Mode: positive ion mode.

{"Id": "F1", "Charge": "1+", "SelectedIonMz": 668.3615, "peak_list": [[652.3392,58],[441.2542,1000],[441.2202,47],[440.2513,507],[424.2278,43,"C17H34N3O9+"],[230.1584,445],[229.1550,861,"C11H21N2O3+"],[213.1067,224],[212.1033,592,"C9H14N3O3+"],[201.1237,72,"C9H17N2O3+"],[195.0768,86,"C9H11N2O3+"],[184.1084,95,"C8H14N3O2+"],[168.0852,45],[167.0818,135,"C8H11N2O2+"],[125.0711,51,"C6H9N2O+"],[86.0965,44,"C5H12N+"]]}
C30H50N7O10+; most likely C30H49N7O10 as [M+H]+. No structure assigned. tR 5.2 min.

{"Id": "F2", "Charge": "1+", "SelectedIonMz": 342.2384, "peak_list": [[342.2391,156,"C17H32N3O4+ precursor"],[229.1549,1000,"C11H21N2O3+ (loss of C6H11NO)"],[211.1443,114,"C11H19N2O2+ (loss of C6H13NO2)"],[183.1494,107,"C10H19N2O+ (loss of C7H13NO3)"],[86.0965,159,"C5H12N+"],[70.0652,599,"C4H8N+"]]}
Putatively diprotin A (C17H31N3O4, [M+H]+): CC(CC)C(NC(=O)C1CCCN1C(=O)C(N)C(C)CC)C(=O)O A positional isomer or stereoisomer could give the same spectrum. tR 5.2 min.

{"Id": "F3", "Charge": "1+", "SelectedIonMz": 427.2552, "peak_list": [[427.2559,86,"C20H35N4O6+ precursor"],[409.2450,108,"C20H33N4O5+ (loss of H2O)"],[381.2510,44],[314.1715,65,"C14H24N3O5+ (loss of C6H11NO)"],[310.1762,60,"C15H24N3O4+ (loss of C5H11NO2)"],[272.1606,347,"C12H22N3O4+ (loss of C8H13NO2)"],[215.1392,1000,"C10H19N2O3+"],[213.1236,257,"C10H17N2O3+"],[199.1443,83,"C10H19N2O2+"],[197.1286,47,"C10H17N2O2+"],[195.1130,632,"C10H15N2O2+"],[185.1286,120,"C9H17N2O2+"],[169.1337,76,"C9H17N2O+"],[167.1181,251,"C9H15N2O+"],[155.0816,206,"C7H11N2O2+"],[139.1231,262,"C8H15N2+"],[128.1071,335,"C7H14NO+"],[127.0866,165,"C6H11N2O+"],[86.0964,173,"C5H12N+"],[83.0604,74,"C4H7N2+"],[72.0808,56,"C4H10N+"],[70.0651,523,"C4H8N+"]]}
C20H35N4O6+; most likely C20H34N4O6 as [M+H]+. No structure assigned. tR 5.2 min.
Ranked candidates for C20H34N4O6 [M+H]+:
  CC(=O)NC(CC(C)C)C(=O)NCC(=O)N1CCCC1C(=O)NC(C(=O)O)C(C)C (in silico): 0.12
  other: 0.88

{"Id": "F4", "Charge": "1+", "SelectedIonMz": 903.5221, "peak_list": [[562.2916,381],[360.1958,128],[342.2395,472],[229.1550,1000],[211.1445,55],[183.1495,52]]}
Unassigned. tR 5.2 min.

{"Id": "F5", "Charge": "1+", "SelectedIonMz": 342.2389, "peak_list": [[342.2390,168,"C17H32N3O4+ precursor"],[229.1548,1000,"C11H21N2O3+ (loss of C6H11NO)"],[211.1442,160,"C11H19N2O2+ (loss of C6H13NO2)"],[183.1493,239,"C10H19N2O+ (loss of C7H13NO3)"],[86.0965,212,"C5H12N+"],[70.0652,792,"C4H8N+"]]}
Neutral formula C17H31N3O4 ([M+H]+); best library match diprotin A, SMILES CCC(C)C(N)C(=O)N1CCCC1C(=O)NC(C(=O)O)C(C)CC. Regioisomers cannot be ruled out by MS2. May be an in-source fragment of F4. tR 5.2 min.

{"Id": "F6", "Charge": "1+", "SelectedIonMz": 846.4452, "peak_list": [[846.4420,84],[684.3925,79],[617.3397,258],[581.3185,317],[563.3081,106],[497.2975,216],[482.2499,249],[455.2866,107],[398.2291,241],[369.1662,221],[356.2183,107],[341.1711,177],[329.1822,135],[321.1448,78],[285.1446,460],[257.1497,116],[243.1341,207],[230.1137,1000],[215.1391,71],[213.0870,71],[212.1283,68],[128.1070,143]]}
Unassigned. tR 5.2 min.

{"Id": "F7", "Charge": "1+", "SelectedIonMz": 553.3345, "peak_list": [[553.3351,1000,"C26H45N6O7+ precursor"],[440.2508,149,"C20H34N5O6+ (loss of C6H11NO)"],[343.1980,116,"C15H27N4O5+"],[326.1714,65,"C15H24N3O5+"],[325.1874,206,"C15H25N4O4+"],[309.1448,101,"C15H21N2O5+"],[308.1608,39,"C15H22N3O4+"],[307.1768,27,"C15H23N4O3+"],[267.1340,49,"C13H19N2O4+"],[239.1393,46,"C12H19N2O3+"],[229.1549,567,"C11H21N2O3+"],[212.1032,226,"C9H14N3O3+"],[211.1443,107,"C11H19N2O2+"],[195.0766,60,"C9H11N2O3+"],[184.1083,49,"C8H14N3O2+"],[183.1494,87,"C10H19N2O+"],[167.0817,76,"C8H11N2O2+"],[125.0710,30,"C6H9N2O+"],[87.0553,74,"C3H7N2O+"],[86.0964,79,"C5H12N+"]]}
C26H45N6O7+; most likely C26H44N6O7 as [M+H]+. No structure assigned. tR 5.3 min.

{"Id": "F8", "Charge": "1+", "SelectedIonMz": 553.3345, "peak_list": [[441.2542,327],[440.2511,93],[344.2012,188],[343.1981,137,"C15H27N4O5+"],[327.1746,94],[326.2083,358,"C18H30O5+•"],[326.1900,262],[325.1876,252,"C15H25N4O4+"],[310.1482,147],[309.1448,125,"C15H21N2O5+"],[230.1582,557],[229.1549,1000,"C11H21N2O3+"],[213.1066,171],[212.1476,105],[212.1032,402,"C9H14N3O3+"],[211.1443,175,"C11H19N2O2+"],[195.0766,100,"C9H11N2O3+"],[184.1082,102,"C8H14N3O2+"],[183.1494,135,"C10H19N2O+"],[167.0817,155,"C8H11N2O2+"],[87.0553,200,"C3H7N2O+"],[86.0964,190,"C5H12N+"]]}
C26H45N6O7+; most likely C26H44N6O7 as [M+H]+. No structure assigned. tR 5.3 min.

{"Id": "F9", "Charge": "1+", "SelectedIonMz": 635.3399, "peak_list": [[635.3416,125,"C30H47N6O9+ precursor"],[617.3304,170,"C30H45N6O8+ (loss of H2O)"],[427.2557,143,"C20H35N4O6+"],[419.2299,84],[391.2348,74],[341.1825,320,"C15H25N4O5+"],[314.1714,1000,"C14H24N3O5+"],[296.1609,92,"C14H22N3O4+"],[244.1294,81,"C10H18N3O4+"],[217.1185,301],[211.1442,41,"C11H19N2O2+"],[86.0964,103,"C5H12N+"]]}
C30H47N6O9+; most likely C30H46N6O9 as [M+H]+. No structure assigned. tR 5.3 min.
Ranked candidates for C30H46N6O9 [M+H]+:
  CC(C)CC(NC(=O)C1CCCN1C(=O)C1CCC(=O)N1)C(=O)N1CCCC1C(=O)N1CCCC1C(=O)NC(C(=O)O)C(C)O (in silico): 0.13
  CCC(C)C(NC(=O)C1CCCN1C(=O)C1CCC(=O)N1)C(=O)N1CCCC1C(=O)N1CCCC1C(=O)NC(C(=O)O)C(C)O (in silico): 0.03
  other: 0.84

{"Id": "F10", "Charge": "1+", "SelectedIonMz": 698.4084, "peak_list": [[698.4147,235,"C32H56N7O10+ precursor"],[528.3068,1000,"C29H42N3O6+ (loss of C3H14N4O4)"],[510.2960,68,"C29H40N3O5+ (loss of C3H16N4O5)"],[482.3009,731],[464.2902,91],[454.3060,82,"C27H40N3O3+"],[383.2319,190,"C23H31N2O3+"],[381.2525,58,"C24H33N2O2+"],[365.2210,61],[318.1683,303,"C16H22N4O3+•"],[312.1941,728,"C18H24N4O+•"],[300.1576,48],[294.1833,193],[268.1674,146],[217.1198,467,"C10H13N6+"],[215.1406,78],[211.1456,356],[199.1090,74],[183.1505,449],[171.1140,70],[143.1188,60],[86.0969,80,"C5H12N+"]]}
C32H56N7O10+; most likely C32H55N7O10 as [M+H]+. No structure assigned. Class: Polypeptides. tR 5.3 min.

{"Id": "F11", "Charge": "1+", "SelectedIonMz": 684.3931, "peak_list": [[684.3931,86,"C31H54N7O10+ precursor"],[455.2868,266,"C22H39N4O6+"],[427.2919,91,"C21H39N4O5+"],[356.2183,339],[329.1822,51,"C14H25N4O5+"],[243.1341,785,"C11H19N2O4+"],[230.1137,1000,"C9H16N3O4+"],[215.1392,285,"C10H19N2O3+"],[213.0871,94,"C9H13N2O4+"],[185.1650,52,"C10H21N2O+"],[133.0608,52,"C4H9N2O3+"],[102.0550,50,"C4H8NO2+"],[86.0964,422,"C5H12N+"]]}
C31H54N7O10+; most likely C31H53N7O10 as [M+H]+. No structure assigned. Class: Carboxylic acids and derivatives. tR 5.3 min.

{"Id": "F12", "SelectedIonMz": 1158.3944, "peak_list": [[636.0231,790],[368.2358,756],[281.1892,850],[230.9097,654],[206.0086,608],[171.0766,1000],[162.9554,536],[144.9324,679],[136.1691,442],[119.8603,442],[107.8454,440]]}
Unassigned. tR 5.3 min.

{"Id": "F13", "Charge": "1+", "SelectedIonMz": 659.3406, "peak_list": [[659.3401,1000,"C32H47N6O9+ precursor"],[542.2615,40,"C27H36N5O7+ (loss of C5H11NO2)"],[491.2504,191,"C24H35N4O7+ (loss of C8H12N2O2)"],[344.1820,763,"C15H26N3O6+"],[326.1714,31,"C15H24N3O5+"],[316.1659,70,"C17H22N3O3+"],[298.1554,40,"C17H20N3O2+"],[247.1291,38],[245.1287,62,"C14H17N2O2+"],[245.1134,67,"C10H17N2O5+"],[229.1185,104],[227.1029,311],[217.1338,70,"C13H17N2O+"],[199.1079,163,"C9H15N2O3+"],[183.1130,53,"C9H15N2O2+"],[169.0973,174,"C8H13N2O2+"],[141.1023,166,"C7H13N2O+"],[120.0809,166,"C8H10N+"]]}
C32H47N6O9+; most likely C32H46N6O9 as [M+H]+. No structure assigned. tR 5.4 min.
Ranked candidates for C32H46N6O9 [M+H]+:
  CC(N)C(=O)N1CCCC1C(=O)NC(Cc1ccccc1)C(=O)N1CCCC1C(=O)NC(CCC(=O)O)C(=O)NC(C(=O)O)C(C)C (in silico): 0.23
  other: 0.77

{"Id": "F14", "Charge": "1+", "SelectedIonMz": 684.3923, "peak_list": [[457.2939,321],[456.2911,168,"C19H42N3O9+"],[455.2877,79],[429.2992,86],[428.2960,67,"C18H42N3O8+"],[358.2248,189,"C21H30N2O3+•"],[357.2224,250,"C14H33N2O8+"],[356.2192,172,"C18H26N7O+"],[330.1858,54],[245.1397,172,"C13H17N4O+"],[244.1378,337],[243.1344,477],[232.1188,231],[231.1173,567,"C18H15+"],[230.1140,1000],[216.1429,110],[215.1394,172,"C10H19N2O3+"],[213.0874,61],[133.0609,49,"C4H9N2O3+"],[102.0549,55,"C4H8NO2+"],[87.0997,97],[86.0963,450,"C5H12N+"]]}
C31H54N7O10+; most likely C31H53N7O10 as [M+H]+. No structure assigned. tR 5.4 min.

{"Id": "F15", "Charge": "1+", "SelectedIonMz": 411.2604, "peak_list": [[411.2603,157,"C20H35N4O5+ precursor"],[365.2549,63,"C19H33N4O3+ (loss of CH2O2)"],[298.1762,352,"C14H24N3O4+ (loss of C6H11NO)"],[294.1813,40,"C15H24N3O3+ (loss of C5H11NO2)"],[215.1391,1000,"C10H19N2O3+ (loss of C10H16N2O2)"],[197.1285,315,"C10H17N2O2+"],[181.0972,138,"C9H13N2O2+"],[169.1336,243,"C9H17N2O+"],[153.1023,347,"C8H13N2O+"],[112.1121,63,"C7H14N+"],[98.0964,59,"C6H12N+"],[70.0651,429,"C4H8N+"]]}
C20H35N4O5+; most likely C20H34N4O5 as [M+H]+. No structure assigned. tR 5.4 min.

{"Id": "F16", "Charge": "1+", "SelectedIonMz": 659.3400, "peak_list": [[492.2535,383,"C19H36N6O9+•"],[491.2504,132,"C24H35N4O7+ (loss of C8H12N2O2)"],[345.1851,903,"C24H25O2+"],[344.1820,1000,"C15H26N3O6+"],[317.1692,106,"C12H23N5O5+•"],[316.1657,98,"C17H22N3O3+"],[245.1287,95,"C14H17N2O2+"],[245.1133,97,"C10H17N2O5+"],[230.1219,83],[229.1185,184,"C10H17N2O4+"],[228.1062,255],[227.1028,594,"C10H15N2O4+"],[217.1337,113,"C13H17N2O+"],[200.1113,104],[199.1079,283,"C9H15N2O3+"],[183.1129,85,"C9H15N2O2+"],[170.1007,95],[169.0973,347,"C8H13N2O2+"],[142.1058,95],[141.1023,358,"C7H13N2O+"],[121.0842,89],[120.0808,311,"C8H10N+"]]}
C32H47N6O9+; most likely C32H46N6O9 as [M+H]+. No structure assigned. tR 5.4 min.
Ranked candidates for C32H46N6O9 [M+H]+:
  CC(N)C(=O)N1CCCC1C(=O)NC(Cc1ccccc1)C(=O)N1CCCC1C(=O)NC(CCC(=O)O)C(=O)NC(C(=O)O)C(C)C (in silico): 0.23
  other: 0.77

{"Id": "F17", "Charge": "1+", "SelectedIonMz": 433.2444, "peak_list": [[433.2442,200,"C22H33N4O5+ precursor"],[334.1750,105,"C17H24N3O4+ (loss of C5H9NO)"],[318.1815,85,"C17H24N3O3+ (loss of C5H9NO2)"],[263.1392,1000,"C14H19N2O3+ (loss of C8H14N2O2)"],[247.1443,150,"C14H19N2O2+ (loss of C8H14N2O3)"],[245.0922,42,"C13H13N2O3+ (loss of C9H20N2O2)"],[219.1493,151,"C13H19N2O+"],[188.0706,50,"C11H10NO2+"],[187.1077,244,"C8H15N2O3+"],[143.1179,53,"C7H15N2O+"],[120.0807,272,"C8H10N+"],[116.0705,149,"C5H10NO2+"],[86.0963,102,"C5H12N+"],[72.0807,168,"C4H10N+"],[70.0650,631,"C4H8N+"]]}
C22H33N4O5+; most likely C22H32N4O5 as [M+H]+. No structure assigned. tR 5.4 min.

{"Id": "F18", "Charge": "1+", "SelectedIonMz": 684.3926, "peak_list": [[684.3933,229,"C31H54N7O10+ precursor"],[472.2408,61,"C20H34N5O8+"],[455.2869,600,"C22H39N4O6+"],[427.2921,216,"C21H39N4O5+"],[356.2185,656],[342.2032,57,"C17H24N7O+"],[329.1824,111,"C14H25N4O5+"],[243.1342,967],[230.1138,1000],[215.1392,281,"C10H19N2O3+"],[213.0872,111],[197.1289,41,"C10H17N2O2+"],[185.1651,85,"C10H21N2O+"],[185.0924,49,"C8H13N2O3+"],[102.0551,54,"C4H8NO2+"],[86.0964,545,"C5H12N+"]]}
C31H54N7O10+; most likely C31H53N7O10 as [M+H]+. No structure assigned. tR 5.4 min.

{"Id": "F19", "Charge": "1+", "SelectedIonMz": 527.3196, "peak_list": [[519.2653,60],[453.2905,71],[330.1854,1000],[329.1823,697,"C14H25N4O5+ (loss of C10H18N2O2)"],[255.1534,155],[254.1502,171,"C12H20N3O3+"],[226.1554,52,"C11H20N3O2+"],[175.1079,68,"C7H15N2O3+"],[171.1494,43,"C9H19N2O+"],[157.0973,50,"C7H13N2O2+"],[156.0851,142],[155.0817,389,"C7H11N2O2+"],[129.1024,84,"C6H13N2O+"],[127.0867,92,"C6H11N2O+"],[72.0808,139,"C4H10N+"],[71.0685,61]]}
C24H43N6O7+; most likely C24H42N6O7 as [M+H]+. No structure assigned. Class: Polypeptides. tR 5.5 min.
Ranked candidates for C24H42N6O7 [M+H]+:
  CC(C)C(N)C(=O)NC(C(=O)N1CCCC1C(=O)NCC(=O)NC(C(=O)NCC(=O)O)C(C)C)C(C)C (in silico): 0.22
  other: 0.78

{"Id": "F20", "Charge": "1+", "SelectedIonMz": 620.2751, "peak_list": [[620.2761,55,"C29H42N5O8S+ precursor"],[505.2123,181,"C24H33N4O6S+ (loss of C5H9NO2)"],[487.2015,133,"C24H31N4O5S+ (loss of C5H11NO3)"],[477.2173,97,"C23H33N4O5S+ (loss of C6H9NO3)"],[459.2067,162,"C23H31N4O4S+ (loss of C6H11NO4)"],[360.1924,1000,"C19H26N3O4+"],[358.1436,92,"C15H24N3O5S+"],[340.1331,181],[263.1393,159,"C14H19N2O3+"],[261.0906,214],[245.1287,881,"C14H17N2O2+"],[233.0957,184],[217.1338,985,"C13H17N2O+"],[185.0923,192,"C8H13N2O3+"],[167.0817,151,"C8H11N2O2+"],[120.0808,143,"C8H10N+"],[116.0707,237,"C5H10NO2+"],[102.0550,40,"C4H8NO2+"]]}
C29H42N5O8S+; most likely C29H41N5O8S as [M+H]+. No structure assigned. tR 5.5 min.
Ranked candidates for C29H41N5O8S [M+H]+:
  CSCCC(NC(=O)C(N)CCC(=O)O)C(=O)N1CCCC1C(=O)NC(Cc1ccccc1)C(=O)N1CCCC1C(=O)O (in silico): 0.23
  other: 0.77

{"Id": "F21", "Charge": "1+", "SelectedIonMz": 439.2916, "peak_list": [[439.2923,400,"C22H39N4O5+ precursor"],[326.2079,1000,"C16H28N3O4+ (loss of C6H11NO)"],[229.1550,733,"C11H21N2O3+"],[211.1444,600,"C11H19N2O2+"],[183.1495,401,"C10H19N2O+"],[126.0551,90,"C6H8NO2+"],[98.0601,132,"C5H8NO+"],[86.0965,229,"C5H12N+"],[70.0652,827,"C4H8N+"]]}
C22H39N4O5+; most likely C22H38N4O5 as [M+H]+. No structure assigned. tR 5.5 min.
Ranked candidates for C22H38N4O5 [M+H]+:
  CC(C)CC(N)C(=O)N1CCCC1C(=O)N1CCCC1C(=O)NC(CC(C)C)C(=O)O: 0.04
  CCC(C)C(NC(=O)C1CCCN1C(=O)C1CCCN1C(=O)C(N)CC(C)C)C(=O)O (in silico): 0.04
  CCC(C)C(N)C(=O)N1CCCC1C(=O)N1CCCC1C(=O)NC(C(=O)O)C(C)CC (in silico): 0.03
  CCC(C)C(N)C(=O)N1CCCC1C(=O)N1CCCC1C(=O)NC(CC(C)C)C(=O)O (in silico): 0.03
  other: 0.86

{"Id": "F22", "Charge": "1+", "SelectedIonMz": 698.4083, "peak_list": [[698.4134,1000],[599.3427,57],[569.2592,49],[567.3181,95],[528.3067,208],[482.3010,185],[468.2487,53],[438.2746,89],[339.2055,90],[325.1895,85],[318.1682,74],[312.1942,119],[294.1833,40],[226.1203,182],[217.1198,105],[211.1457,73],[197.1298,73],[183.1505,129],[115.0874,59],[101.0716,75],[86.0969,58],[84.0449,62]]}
Unassigned. tR 5.5 min.

{"Id": "F23", "Charge": "1+", "SelectedIonMz": 491.2863, "peak_list": [[236.1474,65],[235.1440,68,"C13H19N2O2+"],[230.1579,734],[229.1545,1000,"C11H21N2O3+"],[137.0789,86],[136.0755,200,"C8H10NO+"],[71.0683,75],[70.0650,437,"C4H8N+"]]}
Ion formula C25H39N4O6+; adduct and structure open. tR 5.6 min.

{"Id": "F24", "Charge": "1+", "SelectedIonMz": 659.3395, "peak_list": [[490.2383,644,"C19H34N6O9+•"],[489.2352,214],[416.2382,149],[415.2350,64],[393.1858,46,"C16H29N2O9+"],[388.2430,78,"C18H34N3O6+"],[387.2410,41],[269.1695,40],[268.1663,59,"C13H22N3O3+"],[246.1321,65],[246.1169,399],[245.1137,1000],[218.1375,89],[217.1340,134,"C13H17N2O+"]]}
C32H47N6O9+; most likely C32H46N6O9 as [M+H]+. No structure assigned. tR 5.6 min.
Ranked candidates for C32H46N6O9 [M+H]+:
  CC(NC(=O)C(N)C(C)C)C(=O)N1CCCC1C(=O)NC(Cc1ccccc1)C(=O)N1CCCC1C(=O)NC(CCC(=O)O)C(=O)O: 0.44
  other: 0.56

{"Id": "F25", "Charge": "1+", "SelectedIonMz": 439.2918, "peak_list": [[439.2922,402,"C22H39N4O5+ precursor"],[326.2079,1000,"C16H28N3O4+ (loss of C6H11NO)"],[229.1550,688,"C11H21N2O3+"],[211.1444,567,"C11H19N2O2+"],[183.1495,391,"C10H19N2O+"],[126.0551,95,"C6H8NO2+"],[98.0601,138,"C5H8NO+"],[86.0965,211,"C5H12N+"],[70.0652,860,"C4H8N+"]]}
C22H39N4O5+; most likely C22H38N4O5 as [M+H]+. No structure assigned. Class: Polypeptides. tR 5.6 min.
Ranked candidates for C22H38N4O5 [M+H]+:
  CC(C)CC(N)C(=O)N1CCCC1C(=O)N1CCCC1C(=O)NC(CC(C)C)C(=O)O: 0.04
  CCC(C)C(NC(=O)C1CCCN1C(=O)C1CCCN1C(=O)C(N)CC(C)C)C(=O)O (in silico): 0.04
  CCC(C)C(N)C(=O)N1CCCC1C(=O)N1CCCC1C(=O)NC(C(=O)O)C(C)CC (in silico): 0.03
  CCC(C)C(N)C(=O)N1CCCC1C(=O)N1CCCC1C(=O)NC(CC(C)C)C(=O)O (in silico): 0.03
  other: 0.86

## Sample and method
Acquired on: Orbitrap Fusion Lumos
Preparation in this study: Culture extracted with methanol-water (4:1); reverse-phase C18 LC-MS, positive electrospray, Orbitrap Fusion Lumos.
Material: culture
Treatment: cholic acid and deoxycholic acid without GR-7
Extract: methanol-water (4:1)
Method: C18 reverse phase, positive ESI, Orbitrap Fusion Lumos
Run type: medium control
Project: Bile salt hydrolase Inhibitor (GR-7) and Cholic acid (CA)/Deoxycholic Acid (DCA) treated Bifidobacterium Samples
